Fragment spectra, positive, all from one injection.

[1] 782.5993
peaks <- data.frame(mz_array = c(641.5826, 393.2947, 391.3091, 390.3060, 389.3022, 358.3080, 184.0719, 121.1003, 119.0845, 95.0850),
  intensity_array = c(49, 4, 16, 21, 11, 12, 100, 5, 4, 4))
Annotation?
Composition C45H85NO7P+; not identified further. Class: Glycerophospholipids. (p = 0.99). Elutes at 60.4 min.
Peak assignments: 95.0850: C7H11+ | 121.1003: C9H13+ | 184.0719: C5H15NO4P+ | 358.3080: C24H40NO+ | 389.3022: C25H41O3+ | 641.5826: C43H77O3+

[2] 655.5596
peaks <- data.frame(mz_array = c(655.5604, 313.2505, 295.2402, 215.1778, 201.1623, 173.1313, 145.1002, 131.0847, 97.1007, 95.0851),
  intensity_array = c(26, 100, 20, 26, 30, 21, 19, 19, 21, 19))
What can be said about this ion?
Composition C43H75O4+; not identified further. Class: Glycerolipids. (p = 0.93). Elutes at 61.4 min.
Peak assignments: 95.0851: C7H11+ | 97.1007: C7H13+ | 131.0847: C10H11+ | 145.1002: C11H13+ | 173.1313: C13H17+ | 201.1623: C15H21+ | 215.1778: C16H23+ | 295.2402: C22H31+ | 313.2505: C22H33O+ | 655.5604: precursor

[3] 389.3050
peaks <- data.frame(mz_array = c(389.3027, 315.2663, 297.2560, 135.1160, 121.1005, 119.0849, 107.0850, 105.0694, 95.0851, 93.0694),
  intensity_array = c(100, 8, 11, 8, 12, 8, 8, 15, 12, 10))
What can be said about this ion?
Composition C25H41O3+; not identified further. (p = 1.00). Elutes at 60.3 min.
Peak assignments: 93.0694: C7H9+ | 95.0851: C7H11+ | 105.0694: C8H9+ | 107.0850: C8H11+ | 119.0849: C9H11+ | 121.1005: C9H13+ | 135.1160: C10H15+ | 297.2560: C22H33+ | 315.2663: C22H35O+ | 389.3027: precursor

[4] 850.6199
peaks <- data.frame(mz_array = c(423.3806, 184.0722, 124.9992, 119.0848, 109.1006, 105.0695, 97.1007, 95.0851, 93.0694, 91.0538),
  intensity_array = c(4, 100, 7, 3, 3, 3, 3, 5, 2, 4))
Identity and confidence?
Composition C49H89NO8P+; not identified further. Class: Glycerophospholipids. (p = 0.97). Elutes at 62.3 min.
Peak assignments: 95.0851: C7H11+ | 124.9992: C2H6O4P+ | 184.0722: C5H15NO4P+

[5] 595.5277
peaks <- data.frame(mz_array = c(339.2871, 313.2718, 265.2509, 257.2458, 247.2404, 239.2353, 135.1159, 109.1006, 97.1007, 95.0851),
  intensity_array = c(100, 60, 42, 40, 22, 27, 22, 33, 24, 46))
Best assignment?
C37H71O5+; most likely C37H70O5 as [M+H]+. No structure assigned. Class: Glycerolipids. (p = 1.00). Elutes at 60.5 min.
Peak assignments: 95.0851: C7H11+ | 97.1007: C7H13+ | 109.1006: C8H13+ | 135.1159: C10H15+ | 239.2353: C16H31O+ | 247.2404: C18H31+ | 257.2458: C16H33O2+ | 265.2509: C18H33O+ | 313.2718: C19H37O3+ | 339.2871: C21H39O3+

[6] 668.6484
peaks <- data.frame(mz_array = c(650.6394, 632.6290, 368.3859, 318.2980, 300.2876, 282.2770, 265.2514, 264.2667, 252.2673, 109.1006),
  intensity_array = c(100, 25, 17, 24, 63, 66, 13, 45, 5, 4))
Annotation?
C42H86NO4+; most likely C42H85NO4 as [M+H]+. No structure assigned. Class: Sphingolipids. (p = 0.97). Elutes at 62.0 min.
Peak assignments: 109.1006: C8H13+ | 252.2673: C17H34N+ | 264.2667: C18H34N+ | 265.2514: C18H33O+ | 282.2770: C18H36NO+ | 300.2876: C18H38NO2+ | 318.2980: C18H40NO3+ | 368.3859: C24H50NO+ | 632.6290: C42H82NO2+ | 650.6394: C42H84NO3+

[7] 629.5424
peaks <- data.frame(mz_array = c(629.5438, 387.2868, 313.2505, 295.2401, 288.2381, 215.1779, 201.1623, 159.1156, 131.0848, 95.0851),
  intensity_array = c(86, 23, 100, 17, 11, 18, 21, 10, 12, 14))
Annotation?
Composition C41H73O4+; not identified further. Class: Glycerolipids. (p = 1.00). Elutes at 61.1 min.
Peak assignments: 95.0851: C7H11+ | 131.0848: C10H11+ | 159.1156: C12H15+ | 201.1623: C15H21+ | 215.1779: C16H23+ | 295.2401: C22H31+ | 313.2505: C22H33O+ | 387.2868: C25H39O3+ | 629.5438: precursor

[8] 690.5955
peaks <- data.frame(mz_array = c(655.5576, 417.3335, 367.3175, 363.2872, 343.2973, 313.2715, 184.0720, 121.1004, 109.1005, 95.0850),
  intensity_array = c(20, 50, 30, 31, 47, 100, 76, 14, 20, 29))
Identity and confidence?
Level 3: DG 40:4 | C43H76O5 | [M+NH4]+. Elutes at 62.2 min.
Peak assignments: 95.0850: C7H11+ | 109.1005: C8H13+ | 121.1004: C9H13+ | 313.2715: C19H37O3+ | 343.2973: C24H39O+ | 363.2872: C23H39O3+ | 367.3175: C23H43O3+ | 417.3335: C27H45O3+

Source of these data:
Organism or sample type: Mus musculus
Method: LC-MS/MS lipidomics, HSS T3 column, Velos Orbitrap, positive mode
Material: lung
Strain: C57BL/6J
Dataset: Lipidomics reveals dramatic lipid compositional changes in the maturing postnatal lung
Keywords: lipidomics, metabolomics, lung, development, proteomics
